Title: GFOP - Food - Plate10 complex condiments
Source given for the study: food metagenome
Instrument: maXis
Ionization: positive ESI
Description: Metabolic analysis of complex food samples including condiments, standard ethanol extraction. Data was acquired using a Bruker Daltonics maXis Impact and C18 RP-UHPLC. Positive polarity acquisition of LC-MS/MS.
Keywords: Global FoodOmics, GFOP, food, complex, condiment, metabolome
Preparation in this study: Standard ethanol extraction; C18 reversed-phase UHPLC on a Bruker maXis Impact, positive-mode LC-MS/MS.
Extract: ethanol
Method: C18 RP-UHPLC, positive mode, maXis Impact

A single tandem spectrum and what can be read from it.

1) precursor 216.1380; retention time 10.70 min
216.1367|24 = C14H18NO+ precursor
214.2520|4
202.1251|6
202.0272|2
190.1220|6 = C12H16NO+ loss of C2H2
189.1169|4
188.1060|15 = C12H14NO+ loss of C2H4
176.1070|4
175.0944|4
174.0914|12 = C11H12NO+ loss of C3H6
162.0886|3
160.0753|8 = C10H10NO+ loss of C4H8
158.0908|3
148.0743|8 = C9H10NO+ loss of C5H8
147.0675|10 = C9H9NO+•
146.1021|3
146.0612|5
143.0879|3
142.0787|2
135.0752|2
134.0613|7
133.0513|2
132.0537|6
131.0485|100 = C9H7O+ loss of C5H11N
105.0701|3
105.0460|4
104.0572|6
103.0544|38 = C8H7+ loss of C6H11NO
Interpretation: Ion C14H18NO+, likely [M+H]+ of C14H17NO; structure open. Estimated probability 0.86.
Candidates for C14H17NO [M+H]+, with the chance of each: N-cyclopentyl-3-phenylprop-2-enamide, O=C(C=Cc1ccccc1)NC1CCCC1, p=0.04 | CC=CCCNC(=O)C=Cc1ccccc1 (in silico), p=0.03 | CC(C)=CCNC(=O)C=Cc1ccccc1 (in silico), p=0.03 | other, p=0.90
